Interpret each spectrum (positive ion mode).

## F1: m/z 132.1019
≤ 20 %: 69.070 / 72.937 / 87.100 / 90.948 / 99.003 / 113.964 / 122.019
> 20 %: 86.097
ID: C6H14NO2+; most likely C6H13NO2 as [M+H]+. No structure assigned. Class: Carboxylic acids and derivatives. Eluted at 0.2 min.
Possible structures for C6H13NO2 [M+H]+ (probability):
- Leucine, CC(C)CC(N)C(=O)O (0.29)
- Isoleucine, CCC(C)C(N)C(=O)O (0.12)
- Norleucine, CCCCC(N)C(=O)O (0.05)
- something else (0.54)
Peak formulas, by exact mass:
- 86.097: C5H12N+ (CH2O2 lost)

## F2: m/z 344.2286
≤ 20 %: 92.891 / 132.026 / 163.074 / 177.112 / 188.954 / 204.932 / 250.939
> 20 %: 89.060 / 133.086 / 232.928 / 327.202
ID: [M+NH4]+ of C14H30O8: heptaethylene glycol, OCCOCCOCCOCCOCCOCCOCCO, or an isomer much like it. Class: Organooxygen compounds. Eluted at 0.2 min.
Possible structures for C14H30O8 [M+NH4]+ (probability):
- heptaethylene glycol, OCCOCCOCCOCCOCCOCCOCCO (0.46)
- something else (0.54)
Peak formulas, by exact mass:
- 89.060: C4H9O2+
- 133.086: C6H13O3+
- 177.112: C8H17O4+ (C6H17NO4 lost)
- 327.202: C14H31O8+ (NH3 lost)

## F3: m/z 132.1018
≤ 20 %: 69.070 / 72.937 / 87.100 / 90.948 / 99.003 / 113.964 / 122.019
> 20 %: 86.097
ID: C6H14NO2+; most likely C6H13NO2 as [M+H]+. No structure assigned. Class: Carboxylic acids and derivatives. Eluted at 0.7 min.
Possible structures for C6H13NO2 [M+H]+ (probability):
- Leucine, CC(C)CC(N)C(=O)O (0.29)
- Isoleucine, CCC(C)C(N)C(=O)O (0.12)
- Norleucine, CCCCC(N)C(=O)O (0.05)
- something else (0.54)
Peak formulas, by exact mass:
- 86.097: C5H12N+ (CH2O2 lost)

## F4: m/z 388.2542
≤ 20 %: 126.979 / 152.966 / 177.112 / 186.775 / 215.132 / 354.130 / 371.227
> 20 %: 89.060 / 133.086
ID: [M+NH4]+ of C16H34O9: Octaethylene glycol, OCCOCCOCCOCCOCCOCCOCCOCCO, or an isomer much like it. Class: Organooxygen compounds. Eluted at 2.2 min.
Possible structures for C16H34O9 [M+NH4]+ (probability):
- Octaethylene glycol, OCCOCCOCCOCCOCCOCCOCCOCCO (0.44)
- something else (0.56)
Peak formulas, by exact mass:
- 89.060: C4H9O2+
- 133.086: C6H13O3+
- 177.112: C8H17O4+
- 371.227: C16H35O9+ (NH3 lost)

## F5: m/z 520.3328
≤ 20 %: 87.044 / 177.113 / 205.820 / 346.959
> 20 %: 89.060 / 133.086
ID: [M+NH4]+ of C22H46O12: undecaethylene glycol, OCCOCCOCCOCCOCCOCCOCCOCCOCCOCCOCCO. Class: Organooxygen compounds. Eluted at 2.8 min.
Possible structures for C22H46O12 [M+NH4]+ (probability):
- undecaethylene glycol, OCCOCCOCCOCCOCCOCCOCCOCCOCCOCCOCCO (0.96)
- something else (0.04)
Peak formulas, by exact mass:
- 87.044: C4H7O2+
- 89.060: C4H9O2+ (*CCOCCO)
- 133.086: C6H13O3+ (*CCOCCOCCO)
- 177.113: C8H17O4+ (*CCOCCOCCOCCO)

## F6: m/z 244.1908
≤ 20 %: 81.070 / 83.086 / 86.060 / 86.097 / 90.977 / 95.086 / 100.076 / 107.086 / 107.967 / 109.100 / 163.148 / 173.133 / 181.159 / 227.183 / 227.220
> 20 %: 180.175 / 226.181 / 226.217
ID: C13H26NO3+; most likely C13H25NO3 as [M+H]+. No structure assigned. Eluted at 4.3 min.
Possible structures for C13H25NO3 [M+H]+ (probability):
- 13-amino-13-oxotridecanoic acid, NC(=O)CCCCCCCCCCCC(=O)O (in silico) (0.09)
- N-Undecanoylglycine, CCCCCCCCCCC(=O)NCC(=O)O (0.05)
- something else (0.86)
Peak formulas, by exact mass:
- 81.070: C6H9+ (C7H17NO3 lost)
- 83.086: C6H11+ (C7H15NO3 lost)
- 86.060: C4H8NO+ (C9H18O2 lost)
- 86.097: C5H12N+ (C8H14O3 lost)
- 95.086: C7H11+ (C6H15NO3 lost)
- 100.076: C5H10NO+ (C8H16O2 lost)
- 107.086: C8H11+ (C5H15NO3 lost)
- 163.148: C12H19+ (CH7NO3 lost)
- 173.133: C13H17+ (H9NO3 lost)
- 180.175: C12H22N+ (CH2O2 + H2O lost)
- 181.159: C12H21O+ (CH5NO2 lost)
- 226.181: C13H24NO2+ (H2O lost)

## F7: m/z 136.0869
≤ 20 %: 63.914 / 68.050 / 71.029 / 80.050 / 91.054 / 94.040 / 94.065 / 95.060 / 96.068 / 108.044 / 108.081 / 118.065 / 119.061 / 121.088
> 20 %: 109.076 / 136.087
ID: Composition C7H10N3+; not identified further. Eluted at 4.9 min.
Peak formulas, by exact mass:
- 68.050: C4H6N+ (C3H4N2 lost)
- 80.050: C5H6N+ (C2H4N2 lost)
- 94.040: C4H4N3+ (C3H6 lost)
- 94.065: C6H8N+ (CH2N2 lost)
- 95.060: C5H7N2+ (C2H3N lost)
- 109.076: C6H9N2+ (HCN lost)
- 119.061: C7H7N2+ (NH3 lost)
- 136.087: precursor

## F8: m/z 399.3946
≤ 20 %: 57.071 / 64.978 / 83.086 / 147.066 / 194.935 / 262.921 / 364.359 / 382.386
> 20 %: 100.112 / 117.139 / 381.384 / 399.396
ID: C24H51N2O2+; most likely C24H50N2O2 as [M+H]+. No structure assigned. Class: Fatty Acyls. Eluted at 5.4 min.
Possible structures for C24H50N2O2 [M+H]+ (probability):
- N-(6-aminohexyl)-12-hydroxyoctadecanamide, CCCCCCC(O)CCCCCCCCCCC(=O)NCCCCCCN (0.30)
- CCCCCCCCCCCCCCCC(O)CC(=O)NCCCCCCN (in silico) (0.04)
- CCCCCCCCC(O)CCCCCCCCC(=O)NCCCCCCN (in silico) (0.03)
- something else (0.63)
Peak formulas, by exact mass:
- 57.071: C4H9+
- 83.086: C6H11+
- 100.112: C6H14N+
- 117.139: C6H17N2+
- 364.359: C24H46NO+ (H2O + NH3 lost)
- 381.384: C24H49N2O+ (H2O lost)
- 399.396: precursor

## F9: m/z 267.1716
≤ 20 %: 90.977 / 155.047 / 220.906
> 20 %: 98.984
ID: [M+H]+ of C12H27O4P: Tributyl phosphate, CCCCOP(=O)(OCCCC)OCCCC. Eluted at 6.1 min.
Possible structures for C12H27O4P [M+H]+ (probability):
- Tributyl phosphate, CCCCOP(=O)(OCCCC)OCCCC (0.92)
- something else (0.08)
Peak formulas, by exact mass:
- 98.984: H4O4P+ (C12H24 lost)
- 155.047: C4H12O4P+ (C8H16 lost)

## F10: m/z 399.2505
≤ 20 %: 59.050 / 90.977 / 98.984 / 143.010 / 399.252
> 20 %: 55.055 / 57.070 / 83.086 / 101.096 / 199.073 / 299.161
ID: [M+H]+ of C18H39O7P: Tri(butoxyethyl)phosphate, CCCCOCCOP(=O)(OCCOCCCC)OCCOCCCC. Class: Organic phosphoric acids and derivatives. Eluted at 6.4 min.
Possible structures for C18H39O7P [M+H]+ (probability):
- Tri(butoxyethyl)phosphate, CCCCOCCOP(=O)(OCCOCCCC)OCCOCCCC (0.97)
- something else (0.03)
Peak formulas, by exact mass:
- 55.055: C4H7+
- 57.070: C4H9+ (*CCCC)
- 83.086: C6H11+
- 98.984: H4O4P+
- 101.096: C6H13O+ (*CCOCCCC)
- 143.010: C2H8O5P+
- 199.073: C6H16O5P+
- 299.161: C12H28O6P+ (*OP(=O)(OCCOCCCC)OCCOCCCC)
- 399.252: precursor

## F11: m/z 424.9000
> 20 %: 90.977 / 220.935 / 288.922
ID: Not annotated. Eluted at 6.6 min.

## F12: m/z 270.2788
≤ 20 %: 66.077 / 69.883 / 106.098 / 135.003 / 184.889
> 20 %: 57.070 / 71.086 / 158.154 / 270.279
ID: C17H36NO+; most likely C17H35NO as [M+H]+. No structure assigned. Eluted at 7.7 min.
Possible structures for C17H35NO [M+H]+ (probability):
- N,N-bis(2-ethylhexyl)formamide, CCCCC(CC)CN(C=O)CC(CC)CCCC (0.28)
- N,N-dioctylformamide, CCCCCCCCN(C=O)CCCCCCCC (0.06)
- N-octylnonanamide, CCCCCCCCNC(=O)CCCCCCCC (0.04)
- something else (0.62)
Peak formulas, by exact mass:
- 57.070: C4H9+
- 71.086: C5H11+ (C12H25NO lost)
- 158.154: C9H20NO+ (C8H16 lost)
- 270.279: precursor

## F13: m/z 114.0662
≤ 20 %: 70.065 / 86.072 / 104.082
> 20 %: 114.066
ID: C4H8N3O+; most likely C4H7N3O as [M+H]+. No structure assigned. Eluted at 9.7 min.
Possible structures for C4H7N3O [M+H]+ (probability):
- Creatinine, CN1CC(=O)NC1=N (0.26)
- something else (0.74)
Peak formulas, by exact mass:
- 86.072: C3H8N3+ (CO lost)
- 114.066: precursor

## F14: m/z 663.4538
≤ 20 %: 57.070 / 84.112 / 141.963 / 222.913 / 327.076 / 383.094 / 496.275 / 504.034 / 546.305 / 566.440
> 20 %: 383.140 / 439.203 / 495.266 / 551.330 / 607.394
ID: Formula C42H63O4P, ion [M+H]+. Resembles Tris(2,4-di-tert-butylphenyl)phosphate (CC(C)(C)c1ccc(OP(=O)(Oc2ccc(C(C)(C)C)cc2C(C)(C)C)Oc2ccc(C(C)(C)C)cc2C(C)(C)C)c(C(C)(C)C)c1) but not peak for peak; possibly an isomer. Eluted at 10.1 min.
Peak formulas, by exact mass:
- 383.140: C22H24O4P+
- 439.203: C26H32O4P+
- 495.266: C30H40O4P+ (C12H24 lost)
- 551.330: C34H48O4P+ (C8H16 lost)
- 607.394: C38H56O4P+ (C4H8 lost)

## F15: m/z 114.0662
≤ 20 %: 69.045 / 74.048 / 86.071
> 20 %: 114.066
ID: C4H8N3O+; most likely C4H7N3O as [M+H]+. No structure assigned. Eluted at 10.2 min.
Possible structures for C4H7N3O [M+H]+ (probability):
- Creatinine, CN1CC(=O)NC1=N (0.11)
- something else (0.89)
Peak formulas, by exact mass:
- 69.045: C3H5N2+ (CH3NO lost)
- 86.071: C3H8N3+ (CO lost)
- 114.066: precursor

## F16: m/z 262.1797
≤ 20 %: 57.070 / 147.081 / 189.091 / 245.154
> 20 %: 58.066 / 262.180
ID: Composition C16H24NO2+; not identified further. Eluted at 11.8 min.
Peak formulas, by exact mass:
- 57.070: C4H9+
- 58.066: C3H8N+
- 147.081: C10H11O+ (C6H13NO lost)
- 189.091: C12H13O2+ (C4H11N lost)
- 245.154: C16H21O2+ (NH3 lost)
- 262.180: precursor

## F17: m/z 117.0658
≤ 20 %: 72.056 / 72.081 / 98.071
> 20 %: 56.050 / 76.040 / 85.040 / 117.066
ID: Composition C4H9N2O2+; not identified further. Eluted at 11.8 min.
Peak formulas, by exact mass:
- 56.050: C3H6N+ (CH3NO2 lost)
- 76.040: C2H6NO2+ (C2H3N lost)
- 85.040: C3H5N2O+ (CH4O lost)
- 117.066: precursor

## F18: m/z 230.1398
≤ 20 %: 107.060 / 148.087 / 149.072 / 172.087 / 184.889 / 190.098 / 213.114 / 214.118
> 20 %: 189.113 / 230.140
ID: Composition C12H16N5+; not identified further. Eluted at 11.8 min.
Peak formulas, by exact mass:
- 107.060: C6H7N2+ (C6H9N3 lost)
- 148.087: C8H10N3+ (C4H6N2 lost)
- 172.087: C10H10N3+ (C2H6N2 lost)
- 189.113: C10H13N4+ (C2H3N lost)
- 213.114: C12H13N4+ (NH3 lost)
- 230.140: precursor

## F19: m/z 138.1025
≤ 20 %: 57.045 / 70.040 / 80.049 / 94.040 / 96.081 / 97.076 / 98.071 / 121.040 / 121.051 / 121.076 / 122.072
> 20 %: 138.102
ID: Composition C7H12N3+; not identified further. Class: Diazines. Eluted at 11.8 min.
Peak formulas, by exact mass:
- 57.045: C2H5N2+ (C5H7N lost)
- 80.049: C5H6N+ (C2H6N2 lost)
- 94.040: C4H4N3+ (C3H8 lost)
- 96.081: C6H10N+ (CH2N2 lost)
- 97.076: C5H9N2+ (C2H3N lost)
- 98.071: C4H8N3+ (C3H4 lost)
- 121.076: C7H9N2+ (NH3 lost)
- 122.072: C6H8N3+ (CH4 lost)
- 138.102: precursor

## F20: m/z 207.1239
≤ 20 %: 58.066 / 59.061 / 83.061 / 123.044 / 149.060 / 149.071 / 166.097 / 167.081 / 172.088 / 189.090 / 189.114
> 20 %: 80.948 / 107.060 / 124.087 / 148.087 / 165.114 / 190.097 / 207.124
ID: Composition C10H15N4O+; not identified further. Eluted at 11.8 min.
Peak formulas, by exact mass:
- 58.066: C3H8N+ (C7H7N3O lost)
- 59.061: C2H7N2+ (C8H8N2O lost)
- 107.060: C6H7N2+ (C4H8N2O lost)
- 124.087: C6H10N3+ (C4H5NO lost)
- 148.087: C8H10N3+ (C2H5NO lost)
- 149.071: C8H9N2O+ (C2H6N2 lost)
- 165.114: C8H13N4+ (C2H2O lost)
- 166.097: C8H12N3O+ (C2H3N lost)
- 172.088: C10H10N3+ (H2O + NH3 lost)
- 189.114: C10H13N4+ (H2O lost)
- 190.097: C10H12N3O+ (NH3 lost)
- 207.124: precursor

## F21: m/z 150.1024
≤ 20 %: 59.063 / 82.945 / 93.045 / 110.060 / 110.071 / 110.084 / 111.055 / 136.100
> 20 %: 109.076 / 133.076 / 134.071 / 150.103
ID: Composition C8H12N3+; not identified further. Eluted at 11.8 min.
Peak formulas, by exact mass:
- 93.045: C5H5N2+ (C3H7N lost)
- 109.076: C6H9N2+ (C2H3N lost)
- 110.071: C5H8N3+ (C3H4 lost)
- 133.076: C8H9N2+ (NH3 lost)
- 134.071: C7H8N3+ (CH4 lost)
- 150.103: precursor

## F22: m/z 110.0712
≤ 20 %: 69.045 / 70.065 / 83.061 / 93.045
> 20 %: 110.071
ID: Composition C5H8N3+; not identified further. Eluted at 11.8 min.
Peak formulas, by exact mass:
- 69.045: C3H5N2+ (C2H3N lost)
- 70.065: C4H8N+ (CN2 lost)
- 83.061: C4H7N2+ (HCN lost)
- 93.045: C5H5N2+ (NH3 lost)
- 110.071: precursor

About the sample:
MS platform: Q Exactive
Study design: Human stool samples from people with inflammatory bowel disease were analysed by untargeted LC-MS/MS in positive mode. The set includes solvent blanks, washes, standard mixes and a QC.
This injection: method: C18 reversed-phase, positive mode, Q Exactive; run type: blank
Study: SEED - Hyperbaric
